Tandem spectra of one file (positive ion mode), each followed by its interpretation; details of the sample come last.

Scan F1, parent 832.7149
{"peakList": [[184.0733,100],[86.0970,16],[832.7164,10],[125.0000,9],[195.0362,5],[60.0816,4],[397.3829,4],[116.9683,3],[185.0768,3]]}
Level 3: PC O-40:0 | C48H98NO7P | [M+H]+. Only the total of carbons and double bonds is known. Elutes at 17.2 min.
Peaks:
  832.7164 C48H99NO7P+ precursor
  397.3829 C29H49+
  184.0733 C5H15NO4P+
  125.0000 C2H6O4P+
  86.0970 C5H12N+
  60.0816 C3H10N+

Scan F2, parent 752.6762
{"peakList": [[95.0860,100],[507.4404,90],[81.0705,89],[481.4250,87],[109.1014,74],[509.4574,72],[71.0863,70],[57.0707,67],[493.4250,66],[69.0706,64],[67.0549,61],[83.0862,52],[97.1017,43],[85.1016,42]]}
The ion is C46H90NO6+. Likely class: Glycerolipids. Confidence 1.00. Elutes at 17.8 min.
Peaks:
  509.4574 C32H61O4+
  109.1014 C8H13+
  97.1017 C7H13+
  95.0860 C7H11+
  85.1016 C6H13+
  83.0862 C6H11+
  81.0705 C6H9+
  71.0863 C5H11+
  69.0706 C5H9+
  67.0549 C5H7+
  57.0707 C4H9+

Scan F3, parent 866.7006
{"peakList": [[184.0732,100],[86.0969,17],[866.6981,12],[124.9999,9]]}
Precursor ion composition C51H97NO7P+; no structure assigned. Elutes at 16.5 min.
Peaks:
  866.6981 C51H97NO7P+ precursor
  184.0732 C5H15NO4P+
  124.9999 C2H6O4P+
  86.0969 C5H12N+

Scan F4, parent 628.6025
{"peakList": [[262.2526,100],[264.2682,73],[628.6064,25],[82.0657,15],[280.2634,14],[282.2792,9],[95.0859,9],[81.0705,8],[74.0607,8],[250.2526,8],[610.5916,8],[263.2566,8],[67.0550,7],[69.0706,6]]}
Lipid: Cer 42:3;O2 (C42H79NO3, [M+H-H2O]+). Elutes at 16.1 min.
Peaks:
  628.6064 C42H78NO2+ precursor
  282.2792 C18H36NO+
  95.0859 C7H11+
  82.0657 C5H8N+
  81.0705 C6H9+
  74.0607 C3H8NO+
  69.0706 C5H9+
  67.0550 C5H7+

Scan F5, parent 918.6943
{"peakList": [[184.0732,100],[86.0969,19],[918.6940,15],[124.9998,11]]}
Fragments are those of a phosphatidylcholine. Mass fits PC 46:6, C54H96NO8P, as [M+H]+. Only the total of carbons and double bonds is known. Elutes at 16.3 min.
Peaks:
  918.6940 C54H97NO8P+ precursor
  184.0732 C5H15NO4P+
  124.9998 C2H6O4P+
  86.0969 C5H12N+

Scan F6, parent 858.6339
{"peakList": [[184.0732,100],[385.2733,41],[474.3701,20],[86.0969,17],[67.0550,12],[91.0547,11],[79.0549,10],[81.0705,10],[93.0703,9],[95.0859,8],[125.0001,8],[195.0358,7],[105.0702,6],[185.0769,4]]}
The ion is C51H89NO7P+. Likely class: Glycerophospholipids. Confidence 0.98. Elutes at 16.1 min.
Peaks:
  385.2733 C18H42O6P+
  184.0732 C5H15NO4P+
  125.0001 C2H6O4P+
  105.0702 C8H9+
  95.0859 C7H11+
  93.0703 C7H9+
  91.0547 C7H7+
  86.0969 C5H12N+
  81.0705 C6H9+
  79.0549 C6H7+
  67.0550 C5H7+

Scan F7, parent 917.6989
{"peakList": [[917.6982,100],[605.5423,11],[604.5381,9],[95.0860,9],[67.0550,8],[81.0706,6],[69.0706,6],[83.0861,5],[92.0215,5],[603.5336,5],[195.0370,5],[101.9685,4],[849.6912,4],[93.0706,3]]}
Ion formula probably C57H98KO6+. Elutes at 18.0 min.
Peaks:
  917.6982 C57H98KO6+ precursor
  605.5423 C41H74K+
  604.5381 C41H73K+•
  95.0860 C7H11+
  93.0706 C7H9+
  83.0861 C6H11+
  81.0706 C6H9+
  69.0706 C5H9+
  67.0550 C5H7+

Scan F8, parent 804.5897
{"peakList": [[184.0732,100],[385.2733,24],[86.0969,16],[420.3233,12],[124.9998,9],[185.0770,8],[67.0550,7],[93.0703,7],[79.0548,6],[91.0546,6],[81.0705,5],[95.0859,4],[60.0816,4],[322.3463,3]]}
The ion is C47H83NO7P+. Likely class: Glycerophospholipids. Confidence 0.99. Elutes at 15.6 min.
Peaks:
  385.2733 C18H42O6P+
  184.0732 C5H15NO4P+
  124.9998 C2H6O4P+
  95.0859 C7H11+
  93.0703 C7H9+
  91.0546 C7H7+
  86.0969 C5H12N+
  81.0705 C6H9+
  79.0548 C6H7+
  67.0550 C5H7+

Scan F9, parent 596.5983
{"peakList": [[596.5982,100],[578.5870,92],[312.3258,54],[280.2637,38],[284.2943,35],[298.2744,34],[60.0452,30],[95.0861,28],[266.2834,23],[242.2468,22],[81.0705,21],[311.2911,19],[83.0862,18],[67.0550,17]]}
Likely formula C38H77NO3 ([M+H]+, ion C38H78NO3+). Likely class: Sphingolipids. Confidence 0.96. Elutes at 16.3 min.
Peaks:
  596.5982 C38H78NO3+ precursor
  578.5870 C38H76NO2+
  298.2744 C18H36NO2+
  280.2637 C18H34NO+
  95.0861 C7H11+
  83.0862 C6H11+
  81.0705 C6H9+
  67.0550 C5H7+
  60.0452 C2H6NO+

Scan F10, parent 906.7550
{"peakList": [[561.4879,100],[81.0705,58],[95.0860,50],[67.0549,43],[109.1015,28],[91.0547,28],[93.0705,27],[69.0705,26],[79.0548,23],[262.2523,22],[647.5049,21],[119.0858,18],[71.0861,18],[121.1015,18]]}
Ion formula probably C58H100NO6+. Elutes at 17.9 min.
Peaks:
  647.5049 C43H67O4+
  561.4879 C36H65O4+
  121.1015 C9H13+
  119.0858 C9H11+
  109.1015 C8H13+
  95.0860 C7H11+
  93.0705 C7H9+
  91.0547 C7H7+
  81.0705 C6H9+
  79.0548 C6H7+
  71.0861 C5H11+
  69.0705 C5H9+
  67.0549 C5H7+

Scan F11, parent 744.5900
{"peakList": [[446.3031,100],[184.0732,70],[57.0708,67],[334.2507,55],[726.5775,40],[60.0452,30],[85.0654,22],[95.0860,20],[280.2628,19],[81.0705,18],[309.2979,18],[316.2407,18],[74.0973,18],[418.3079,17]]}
Level 3: PC O-34:2 | C42H82NO7P | [M+H]+. Only the total of carbons and double bonds is known. Elutes at 16.6 min.
Peaks:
  446.3031 C23H45NO5P+
  334.2507 C17H37NO3P+
  184.0732 C5H15NO4P+
  95.0860 C7H11+
  85.0654 C5H9O+
  81.0705 C6H9+
  74.0973 C4H12N+
  60.0452 C2H6NO+
  57.0708 C4H9+

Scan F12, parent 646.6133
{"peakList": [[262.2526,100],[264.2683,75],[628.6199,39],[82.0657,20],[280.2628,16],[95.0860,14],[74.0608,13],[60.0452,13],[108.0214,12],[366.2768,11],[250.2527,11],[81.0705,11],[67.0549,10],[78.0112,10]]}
Level 3: Cer 42:3;O2 | C42H79NO3 | [M+H]+. Only the total of carbons and double bonds is known. Elutes at 16.1 min.
Peaks:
  108.0214 C6H4O2+•
  95.0860 C7H11+
  82.0657 C5H8N+
  81.0705 C6H9+
  74.0608 C3H8NO+
  67.0549 C5H7+
  60.0452 C2H6NO+

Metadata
Sample origin: Homo sapiens
MS platform: Q-Exactive MS
Study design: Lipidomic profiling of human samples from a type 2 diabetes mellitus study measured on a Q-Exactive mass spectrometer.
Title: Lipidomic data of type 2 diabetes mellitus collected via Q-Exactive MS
Keywords: metabolomics
